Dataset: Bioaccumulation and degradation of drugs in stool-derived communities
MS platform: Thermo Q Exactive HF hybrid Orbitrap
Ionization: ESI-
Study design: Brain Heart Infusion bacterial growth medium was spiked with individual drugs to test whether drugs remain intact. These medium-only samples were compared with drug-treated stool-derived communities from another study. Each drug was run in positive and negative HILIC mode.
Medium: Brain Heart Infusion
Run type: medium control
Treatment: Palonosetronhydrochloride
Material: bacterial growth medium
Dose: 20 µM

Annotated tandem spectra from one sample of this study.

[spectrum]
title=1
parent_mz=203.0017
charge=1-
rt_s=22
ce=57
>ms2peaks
79.9565=16,99.9248=8,122.0365=15,123.0442=100 C7H7O2-,127.0521=6,203.0014=40 C7H7O5S- precursor
Likely formula C7H8O5S ([M-H]-, ion C7H7O5S-). Class: Organic sulfuric acids and derivatives. Confidence 1.00.
Ranked candidates for C7H8O5S [M-H]-: 0.09 (2-hydroxy-6-methylphenyl) hydrogen sulfate, Cc1cccc(O)c1OS(=O)(=O)O; 0.07 (2-hydroxy-3-methylphenyl) hydrogen sulfate, Cc1cccc(OS(=O)(=O)O)c1O; 0.06 Cc1ccc(OS(=O)(=O)O)c(O)c1; 0.04 2-Hydroxy-5-methylphenyl hydrogen sulfate, Cc1ccc(O)c(OS(=O)(=O)O)c1; 0.74 something else

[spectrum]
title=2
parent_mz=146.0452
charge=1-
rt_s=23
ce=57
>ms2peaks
54.0173=31,102.0554=100 C4H8NO2-,118.0299=30,128.0349=39 C5H6NO3-,146.0456=32 C5H8NO4- precursor
[M-H]- of C5H9NO4: glutamic acid, NC(CCC(=O)O)C(=O)O. Class: Carboxylic acids and derivatives. Confidence 0.92.
Ranked candidates for C5H9NO4 [M-H]-: 0.92 glutamic acid, NC(CCC(=O)O)C(=O)O; 0.08 something else

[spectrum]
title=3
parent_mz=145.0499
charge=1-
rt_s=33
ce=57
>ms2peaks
57.0335=46 C3H5O-,59.0128=16 C2H3O2-,71.0128=31 C3H3O2-,71.0491=18 C4H7O-,79.9214=15,80.9949=16,
83.0492=45 C5H7O-,99.0441=20 C5H7O2-,101.0600=51 C5H9O2-,115.9199=41,127.0394=58 C6H7O3-,145.0495=100 C6H9O4- precursor
Composition C6H9O4-; not identified further. Confidence 0.99.

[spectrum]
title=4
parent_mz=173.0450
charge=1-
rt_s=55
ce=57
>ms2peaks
57.0337=26 C3H5O-,67.9712=12,104.9948=23,111.0444=53 C6H7O2-,118.9832=13,129.0547=68 C6H9O3-,
130.0870=41,152.9962=24,155.0343=20 C7H7O4-,173.0455=100 C7H9O5- precursor
Composition C7H9O5-; not identified further. Confidence 1.00.

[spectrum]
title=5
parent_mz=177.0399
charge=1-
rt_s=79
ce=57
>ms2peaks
51.9942=14,71.0493=20 C4H7O-,78.9183=16,84.0120=15,85.0284=17 C4H5O2-,87.0079=100 C3H3O3-,
92.9949=92,115.0399=20 C5H7O3-,121.8831=14,177.0400=73 C6H9O6- precursor
Composition C6H9O6-; not identified further. Confidence 1.00.

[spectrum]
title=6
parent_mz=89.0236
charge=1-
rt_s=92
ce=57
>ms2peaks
59.0129=7 C2H3O2-,64.9902=4,71.0125=5 C3H3O2-,89.0236=100 C3H5O3- precursor
Composition C3H5O3-; not identified further. Possibly formed in the source. Confidence 0.93.

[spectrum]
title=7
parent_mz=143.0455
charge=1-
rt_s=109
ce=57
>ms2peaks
84.0079=49 C3H2NO2-,99.0194=60 C3H3N2O2-,111.0202=47 C4H3N2O2-,113.0352=100 C4H5N2O2-
Likely formula C5H8N2O3 ([M-H]-, ion C5H7N2O3-). Confidence 0.99.
Ranked candidates for C5H8N2O3 [M-H]-: 0.48 3-(hydroxymethyl)piperazine-2,5-dione, O=C1CNC(=O)C(CO)N1; 0.03 3-(methoxymethyl)imidazolidine-2,4-dione, COCN1C(=O)CNC1=O; 0.49 something else

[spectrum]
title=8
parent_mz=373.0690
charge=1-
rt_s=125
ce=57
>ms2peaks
68.9949=100 CF3-,112.9845=94,119.9069=20,181.9126=23,259.0751=27,311.7593=19
Composition C12H16F3N2O6S-; not identified further. Class: Carboxylic acids and derivatives. This ion alone may not settle the call. Confidence 0.98.
